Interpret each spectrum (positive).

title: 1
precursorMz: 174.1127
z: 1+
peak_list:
  100.0753: 100.00  # C5H10NO+
  174.1100: 25.73  # C8H16NO3+ (precursor)
  101.0788: 16.03
  143.0214: 16.03
  132.0988: 13.93
  84.0415: 11.82
  156.0960: 11.82
  82.0645: 11.40  # C5H8N+
  112.1107: 10.55  # C7H14N+
  106.9912: 9.28
Interpretation: Likely formula C8H15NO3 ([M+H]+, ion C8H16NO3+). (p = 0.90). RT 0.9 min.
Possible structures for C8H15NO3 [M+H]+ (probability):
  0.20 methyl 3-morpholin-4-ylpropanoate, COC(=O)CCN1CCOCC1
  0.80 something else

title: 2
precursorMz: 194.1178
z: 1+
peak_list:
  120.0798: 100.00  # C8H10N+
  95.0757: 14.47
  171.9586: 13.62
  121.0770: 13.20
  119.0743: 11.07
  167.0754: 10.64
  103.0586: 9.79
  84.0803: 8.94  # C5H10N+
  107.0455: 7.66
  123.0881: 5.53
Interpretation: Likely formula C11H15NO2 ([M+H]+, ion C11H16NO2+). (p = 0.96). RT 2.4 min.
Possible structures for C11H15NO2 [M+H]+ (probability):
  0.20 Ethyl L-phenylalanate, CCOC(=O)C(N)Cc1ccccc1
  0.03 COCCc1ccc(NC(C)=O)cc1 (in silico)
  0.77 something else

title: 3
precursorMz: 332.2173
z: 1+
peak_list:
  173.1275: 100.00  # C8H17N2O2+
  201.1231: 40.01  # C9H17N2O3+
  86.0959: 17.22  # C5H12N+
  174.1293: 8.77
  132.1004: 7.36
  202.1268: 6.86
  245.1856: 6.48  # C12H25N2O3+
  330.1426: 2.79
  84.0795: 2.69
  159.0933: 2.60
Interpretation: Likely formula C15H29N3O5 ([M+H]+, ion C15H30N3O5+). (p = 0.97). RT 2.5 min.
Possible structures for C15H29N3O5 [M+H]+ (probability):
  0.23 Ser-Leu-Leu, CC(C)CC(NC(=O)C(CC(C)C)NC(=O)C(N)CO)C(=O)O
  0.09 Ser-Leu-Ile, CCC(C)C(NC(=O)C(CC(C)C)NC(=O)C(N)CO)C(=O)O
  0.07 Ser-Ile-Leu, CCC(C)C(NC(=O)C(N)CO)C(=O)NC(CC(C)C)C(=O)O
  0.05 Ser-Ile-Ile, CCC(C)C(NC(=O)C(NC(=O)C(N)CO)C(C)CC)C(=O)O
  0.56 something else

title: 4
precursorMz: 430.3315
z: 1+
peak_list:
  430.3329: 100.00  # C27H44NO3+ (precursor)
  128.0695: 29.49  # C6H10NO2+
  161.1346: 11.68
  107.0827: 5.84
  180.1003: 5.37  # C10H14NO2+
  116.0698: 4.89  # C5H10NO2+
  147.1151: 4.35
  121.1010: 4.08  # C9H13+
  255.2118: 4.08
  273.2332: 3.81
Interpretation: The ion is C27H44NO3+. (p = 0.92). RT 2.9 min.

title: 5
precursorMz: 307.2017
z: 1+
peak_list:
  182.1168: 100.00  # C10H16NO2+
  307.2019: 36.50  # C17H27N2O3+ (precursor)
  247.1804: 19.08  # C15H23N2O+
  122.0959: 17.93  # C8H12N+
  183.1198: 10.02
  164.1055: 5.20  # C10H14NO+
  180.1020: 4.23  # C10H14NO2+
  126.0918: 3.74
  289.1896: 2.81
  83.0837: 2.50
Interpretation: Ion formula probably C17H27N2O3+. (p = 0.51). RT 3.0 min.

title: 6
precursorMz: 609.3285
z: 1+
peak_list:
  180.1021: 100.00  # C10H14NO2+
  303.1691: 49.98  # C17H23N2O3+
  484.2457: 15.16
  305.1867: 9.48  # C17H25N2O3+
  164.0722: 9.00
  287.1401: 6.71
  181.1054: 6.22
  485.2488: 6.04
  138.0892: 5.20
  182.0774: 4.83  # C4H12N3O5+
Interpretation: Likely formula C33H44N4O7 ([M+H]+, ion C33H45N4O7+). Class: Tetrapyrroles and derivatives. (p = 0.90). RT 3.0 min.
Possible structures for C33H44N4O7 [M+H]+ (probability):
  0.30 CCC1=C(C)C(Cc2[nH]c(Cc3[nH]c(CC4NC(=O)C(C)=C4CCO)c(C)c3CCC(=O)O)c(CCC(=O)O)c2C)NC1=O
  0.05 CC=C1C(=O)NC(Cc2[nH]c(Cc3[nH]c(=CC4NC(=O)C(C)C4CC)c(=CO)c3CCC(=O)O)c(CCC(=O)O)c2C)C1C
  0.65 something else

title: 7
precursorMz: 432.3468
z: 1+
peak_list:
  414.3344: 100.00  # C27H44NO2+
  432.3452: 25.83  # C27H46NO3+ (precursor)
  415.3351: 14.16
  180.0981: 12.11
  161.1265: 11.79
  84.0811: 9.08  # C5H10N+
  112.0753: 8.44  # C6H10NO+
  147.1152: 7.89
  159.1121: 7.14
  126.0933: 6.38
Interpretation: The ion is C27H46NO3+. (p = 0.99). RT 3.1 min.

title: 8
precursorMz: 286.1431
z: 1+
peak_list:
  286.1438: 100.00  # C17H20NO3+ (precursor)
  201.0536: 48.75  # C12H9O3+
  135.0430: 6.39  # C8H7O2+
  171.0410: 5.50
  202.0557: 4.92
  143.0493: 4.86  # C10H7O+
  115.0523: 4.35
  131.0498: 3.96  # C9H7O+
  276.1500: 2.75
  86.0970: 2.68  # C5H12N+
Interpretation: The ion is C17H20NO3+. (p = 1.00). RT 3.8 min.

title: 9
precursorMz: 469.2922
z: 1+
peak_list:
  155.0097: 100.00  # C3H8O5P+
  229.0462: 43.99  # C6H14O7P+
  173.0204: 35.67  # C3H10O6P+
  98.9835: 28.86  # H4O4P+
  97.0997: 10.93
  297.2759: 7.26
  83.0842: 6.81
  467.3053: 6.27
  111.1182: 5.91
  395.2611: 5.20
Interpretation: [M+H]+ of LPG O-16:1, C22H45O8P. (p = 0.91). RT 5.0 min.

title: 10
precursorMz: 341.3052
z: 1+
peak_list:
  323.2939: 100.00  # C21H39O2+
  287.2735: 61.28  # C21H35+
  95.0843: 55.52  # C7H11+
  305.2852: 49.02
  81.0683: 46.75
  135.1153: 34.86
  109.1006: 30.37  # C8H13+
  93.0686: 28.03  # C7H9+
  121.1001: 26.25  # C9H13+
  97.1013: 25.32  # C7H13+
Interpretation: Likely formula C21H40O3 ([M+H]+, ion C21H41O3+). (p = 0.98). RT 5.7 min.
Possible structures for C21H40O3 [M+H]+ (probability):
  0.27 henicosa-12,15-diene-1,2,4-triol, CCCCCC=CCC=CCCCCCCCC(O)CC(O)CO
  0.05 henicosa-12,15-diene-1,2,3-triol, CCCCCC=CCC=CCCCCCCCCC(O)C(O)CO
  0.68 something else

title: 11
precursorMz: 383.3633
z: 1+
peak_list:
  383.3630: 100.00  # C23H47N2O2+ (precursor)
  145.1329: 35.45  # C7H17N2O+
  128.1060: 12.15  # C7H14NO+
  86.0958: 9.66  # C5H12N+
  341.3500: 7.17  # C21H45N2O+
  324.3243: 5.10  # C21H42NO+
  365.3471: 2.55
  146.1334: 2.40
  325.3264: 1.84
  133.0980: 0.91
Interpretation: Likely formula C23H46N2O2 ([M+H]+, ion C23H47N2O2+). (p = 0.97). RT 6.1 min.
Possible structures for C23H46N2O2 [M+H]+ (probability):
  0.19 CCCCCCCCCCCCCCCC(=O)NCCCCCNC(C)=O (in silico)
  0.81 something else

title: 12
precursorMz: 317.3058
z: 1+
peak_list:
  95.0845: 100.00  # C7H11+
  81.0694: 49.61  # C6H9+
  123.1157: 36.18  # C9H15+
  109.1002: 28.56  # C8H13+
  97.0991: 25.20
  137.1326: 22.09  # C10H17+
  263.2763: 18.74
  83.0848: 18.35  # C6H11+
  281.2819: 14.47  # C19H37O+
  111.1141: 12.40
Interpretation: Likely formula C19H40O3 ([M+H]+, ion C19H41O3+). Class: Fatty Acyls. (p = 0.96). RT 6.1 min.

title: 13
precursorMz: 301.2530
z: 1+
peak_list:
  301.2528: 100.00  # C21H33O+ (precursor)
  95.0487: 14.31  # C6H7O+
  81.0324: 13.28  # C5H5O+
  165.1262: 11.43  # C11H17O+
  205.1584: 11.21  # C14H21O+
  107.0478: 8.33  # C7H7O+
  219.2122: 6.48
  283.2430: 6.11  # C21H31+
  95.0840: 5.39
  201.1630: 4.96  # C15H21+
Interpretation: Ion formula probably C21H33O+. (p = 0.70). RT 6.3 min.

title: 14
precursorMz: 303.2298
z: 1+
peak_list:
  81.0326: 100.00  # C5H5O+
  81.0684: 37.26
  95.0854: 34.01  # C7H11+
  91.0549: 26.71  # C7H7+
  83.0835: 24.69
  107.0850: 24.69  # C8H11+
  79.0533: 21.86  # C6H7+
  93.0690: 20.24  # C7H9+
  121.0632: 20.24
  121.0975: 17.81
Interpretation: The ion is C18H32NaO2+. This ion alone may not settle the call. (p = 0.98). RT 6.5 min.

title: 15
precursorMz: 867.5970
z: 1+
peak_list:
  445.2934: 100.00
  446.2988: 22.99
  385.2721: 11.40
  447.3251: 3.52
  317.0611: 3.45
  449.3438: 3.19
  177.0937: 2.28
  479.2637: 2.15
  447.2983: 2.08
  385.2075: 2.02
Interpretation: The ion is C50H84NaO10+. (p = 1.00). RT 7.2 min.

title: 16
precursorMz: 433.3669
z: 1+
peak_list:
  415.3557: 100.00  # C28H47O2+
  151.0748: 92.97  # C9H11O2+
  191.1066: 61.96  # C12H15O2+
  295.2995: 55.13  # C20H39O+
  164.0835: 32.15  # C10H12O2+•
  416.3611: 29.49
  177.0907: 23.45  # C11H13O2+
  205.1229: 20.61  # C13H17O2+
  81.0677: 13.90
  152.0795: 13.56
Interpretation: Likely formula C28H48O3 ([M+H]+, ion C28H49O3+). Class: Prenol lipids. (p = 0.75). RT 7.9 min.
Possible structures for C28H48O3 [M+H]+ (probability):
  0.18 13'-Hydroxy-gamma-tocopherol, Cc1c(O)cc2c(c1C)OC(C)(CCCC(C)CCCC(C)CCCC(C)CO)CC2
  0.08 Cc1cc(O)c(C)c2c1OC(C)(CCCC(C)CCCC(C)CCCC(C)CO)CC2 (in silico)
  0.06 CC1=C(C)C2(O)OC(C)(CCCC(C)CCCC(C)CCCC(C)C)CCC2=CC1=O
  0.04 gamma-tocopherylquinone, CC1=C(C)C(=O)C(CCC(C)(O)CCCC(C)CCCC(C)CCCC(C)C)=CC1=O
  0.64 something else

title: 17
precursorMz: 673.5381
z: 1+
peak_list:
  355.2629: 100.00  # C24H35O2+
  373.2743: 24.22  # C24H37O3+
  356.2680: 22.88
  357.2765: 19.84  # C24H37O2+
  279.2329: 16.77  # C18H31O2+
  309.2594: 14.54
  337.2493: 13.51
  374.2761: 9.33
  283.2634: 8.95  # C18H35O2+
  297.2440: 8.15
Interpretation: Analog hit: *OC1CCC2(C)C(C1)CC(O)C1C2CC(O)C2(C)C(C(C)CCC(=O)O)CCC12 with * = one 18:3 acyl chain | [M+H]+ | delta +4.0313 | +H4. 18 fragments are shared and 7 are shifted. Formula C42H72O6, [M+H]+. The formula is firmer than the structure. RT 8.2 min.

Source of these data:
Species: Homo sapiens
Mass spectrometer: maXis
Study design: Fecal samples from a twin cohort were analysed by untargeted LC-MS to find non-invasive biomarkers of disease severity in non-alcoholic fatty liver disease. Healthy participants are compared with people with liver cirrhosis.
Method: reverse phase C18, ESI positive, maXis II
Clinical group: liver cirrhosis
Extract: methanol-water (1:1)
Material: feces
Dataset: twin study
Accession: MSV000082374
